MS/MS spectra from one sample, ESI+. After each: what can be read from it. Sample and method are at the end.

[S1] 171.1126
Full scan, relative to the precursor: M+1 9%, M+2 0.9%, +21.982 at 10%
59.9011   1 / 72.0451   7 C3H6NO+ / 83.0860   2 C6H11+ / 89.0714   13 C3H9N2O+ / 114.0916   6 C6H12NO+ / 125.1075   31 C7H13N2+ / 126.0913   6 C7H12NO+ / 142.0865   8 C7H12NO2+ / 153.1020   2 C8H13N2O+ / 154.0860   7 C8H12NO2+ / 171.1127   100 C8H15N2O2+ precursor
Assignment: Composition C8H15N2O2+; not identified further. Eluted at 1383 s. CE 35.
Ranked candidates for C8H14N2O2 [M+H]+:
1,5-diazecane-2,6-dione, O=C1CCCCNC(=O)CCN1, p=0.10
something else, p=0.90

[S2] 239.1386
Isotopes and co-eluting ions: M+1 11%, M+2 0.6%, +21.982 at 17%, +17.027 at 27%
56.0503   3 / 119.0861   2 / 148.1125   5 C10H14N+ / 164.1071   6 C10H14NO+ / 165.1384   12 C10H17N2+ / 166.1227   6 C10H16NO+ / 176.1070   11 C11H14NO+ / 193.1335   100 C11H17N2O+ / 194.1181   4 C11H16NO2+ / 212.1280   20 C11H18NO3+ / 221.1280   11 C12H17N2O2+ / 239.1389   32 C12H19N2O3+ precursor
Assignment: Composition C12H19N2O3+; not identified further. Eluted at 1387 s. CE 35.
Ranked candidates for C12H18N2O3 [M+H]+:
O=C(O)C1C2CNCC(C2)C2CCCC(=O)N21, p=0.04
2-amino-6-(2-formyl-5-methylpyrrol-1-yl)hexanoic acid, Cc1ccc(C=O)n1CCCCC(N)C(=O)O (in silico), p=0.04
O=C(O)C1CC2(CN1)CC1(CCCC1)NC2=O, p=0.03
something else, p=0.89

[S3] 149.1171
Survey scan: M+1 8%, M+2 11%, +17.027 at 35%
59.0499   28 C3H7O+ / 73.0655   100 C4H9O+ / 93.9043   5 / 119.8706   6 / 121.0291   7
Assignment: Likely formula C7H16O3 ([M+H]+, ion C7H17O3+). Class: Organooxygen compounds. Eluted at 1387 s. CE 35.
Ranked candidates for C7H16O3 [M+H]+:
1-(1-methoxypropan-2-yloxy)propan-2-ol, COCC(C)OCC(C)O, p=0.21
2-(2-methoxypropoxy)propan-1-ol, COC(C)COC(C)CO, p=0.03
something else, p=0.76

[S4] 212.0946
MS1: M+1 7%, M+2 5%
58.0660   1 C3H8N+ / 72.0814   2 C4H10N+ / 90.0918   7 C4H12NO+ / 123.0111   5 C3H7O3S+ / 168.0687   4 C5H14NO3S+ / 212.0948   100 C7H18NO4S+ precursor
Assignment: Composition C7H18NO4S+; not identified further. Eluted at 1390 s. CE 35.

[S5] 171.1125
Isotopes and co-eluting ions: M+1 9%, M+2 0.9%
72.0450   9 C3H6NO+ / 83.0860   4 C6H11+ / 89.0714   15 C3H9N2O+ / 108.0809   2 C7H10N+ / 114.0915   8 C6H12NO+ / 115.1244   1 / 125.1073   30 C7H13N2+ / 126.0913   11 C7H12NO+ / 142.0860   12 C7H12NO2+ / 143.1172   1 / 153.1022   5 C8H13N2O+ / 154.0861   11 C8H12NO2+ / 171.1126   100 C8H15N2O2+ precursor
Assignment: Composition C8H15N2O2+; not identified further. Eluted at 1408 s. CE 35.
Ranked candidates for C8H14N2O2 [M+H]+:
1,5-diazecane-2,6-dione, O=C1CCCCNC(=O)CCN1, p=0.10
something else, p=0.90

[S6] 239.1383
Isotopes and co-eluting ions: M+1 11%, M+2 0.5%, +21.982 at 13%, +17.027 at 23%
56.0502   4 C3H6N+ / 148.1124   5 C10H14N+ / 164.1068   5 C10H14NO+ / 165.1384   13 C10H17N2+ / 166.1225   7 C10H16NO+ / 176.1066   12 C11H14NO+ / 193.1335   100 C11H17N2O+ / 194.1178   5 C11H16NO2+ / 212.1279   25 C11H18NO3+ / 221.1285   13 C12H17N2O2+ / 239.1390   34 C12H19N2O3+ precursor
Assignment: Composition C12H19N2O3+; not identified further. Class: Carboxylic acids and derivatives. Eluted at 1412 s. CE 35.
Ranked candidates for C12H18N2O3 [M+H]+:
O=C(O)C1C2CNCC(C2)C2CCCC(=O)N21, p=0.04
2-amino-6-(2-formyl-5-methylpyrrol-1-yl)hexanoic acid, Cc1ccc(C=O)n1CCCCC(N)C(=O)O (in silico), p=0.04
O=C(O)C1CC2(CN1)CC1(CCCC1)NC2=O, p=0.03
something else, p=0.89

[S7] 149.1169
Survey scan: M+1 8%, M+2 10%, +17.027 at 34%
59.0500   25 C3H7O+ / 69.0536   4 / 73.0654   100 C4H9O+ / 77.0946   4
Assignment: Composition C7H17O3+; not identified further. Class: Organooxygen compounds. Eluted at 1412 s. CE 35.

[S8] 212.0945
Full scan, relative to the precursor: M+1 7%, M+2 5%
58.0660   1 C3H8N+ / 72.0815   2 C4H10N+ / 90.0918   7 C4H12NO+ / 123.0112   5 C3H7O3S+ / 168.0688   3 C5H14NO3S+ / 212.0949   100 C7H18NO4S+ precursor
Assignment: Composition C7H18NO4S+; not identified further. Class: Organic sulfonic acids and derivatives. Eluted at 1419 s. CE 35.

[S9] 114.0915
61.0553   17 / 70.0658   100 C4H8N+ / 83.9341   17 / 88.0761   33 C4H10NO+
Assignment: Composition C6H12NO+; not identified further. Eluted at 1426 s. CE 35.
Ranked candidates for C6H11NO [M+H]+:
2,4,5-trimethyl-2,5-dihydro-1,3-oxazole, CC1=NC(C)OC1C, p=0.26
something else, p=0.74

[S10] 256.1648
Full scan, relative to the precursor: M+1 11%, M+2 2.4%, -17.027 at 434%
63.0693   2 / 75.0066   2 / 89.0602   6 / 100.0988   2 / 133.0868   3 / 160.1195   2 / 165.1387   4 / 193.1335   100 C11H17N2O+ / 212.0329   3 / 212.1283   10 C11H18NO3+ / 213.0508   2 / 221.1290   4 C12H17N2O2+ / 239.1389   68 C12H19N2O3+ / 250.2970   2
Assignment: Likely formula C12H18N2O3 ([M+NH4]+, ion C12H22N3O3+). Eluted at 1426 s. CE 35.

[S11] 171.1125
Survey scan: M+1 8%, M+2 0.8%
55.9821   1 / 66.9738   1 / 69.0706   1 / 72.0450   10 C3H6NO+ / 83.0797   1 / 83.0860   3 C6H11+ / 89.0714   17 C3H9N2O+ / 107.0852   1 / 108.0811   3 C7H10N+ / 114.0915   9 C6H12NO+ / 125.0874   1 / 125.1075   26 C7H13N2+ / 126.0914   13 C7H12NO+ / 135.0612   1 / 142.0862   10 C7H12NO2+ / 153.1019   4 C8H13N2O+ / 154.0862   11 C8H12NO2+ / 171.1127   100 C8H15N2O2+ precursor
Assignment: Composition C8H15N2O2+; not identified further. Eluted at 1433 s. CE 35.
Ranked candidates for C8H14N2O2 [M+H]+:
1,5-diazecane-2,6-dione, O=C1CCCCNC(=O)CCN1, p=0.10
something else, p=0.90

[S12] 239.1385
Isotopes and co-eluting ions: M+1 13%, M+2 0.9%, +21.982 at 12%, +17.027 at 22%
56.0505   4 / 148.1128   5 C10H14N+ / 164.1082   5 / 165.1386   12 C10H17N2+ / 166.1226   8 C10H16NO+ / 176.1071   15 C11H14NO+ / 193.1073   3 / 193.1335   100 C11H17N2O+ / 194.1187   5 C11H16NO2+ / 212.1280   19 C11H18NO3+ / 221.1279   10 C12H17N2O2+ / 239.1388   35 C12H19N2O3+ precursor
Assignment: Composition C12H19N2O3+; not identified further. Class: Carboxylic acids and derivatives. Eluted at 1437 s. CE 35.
Ranked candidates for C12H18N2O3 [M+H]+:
O=C(O)C1C2CNCC(C2)C2CCCC(=O)N21, p=0.04
2-amino-6-(2-formyl-5-methylpyrrol-1-yl)hexanoic acid, Cc1ccc(C=O)n1CCCCC(N)C(=O)O (in silico), p=0.04
O=C(O)C1CC2(CN1)CC1(CCCC1)NC2=O, p=0.03
something else, p=0.89

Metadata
Organism: Mus musculus
Instrument: Thermo Q Exactive Orbitrap
Run details: treatment: 13C-glucose infusion of dam for 3 hours; genotype: Akita diabetic dam; health: diabetic pregnancy (hyperglycemic); material: fetal brain; time: embryonic day 18
Project: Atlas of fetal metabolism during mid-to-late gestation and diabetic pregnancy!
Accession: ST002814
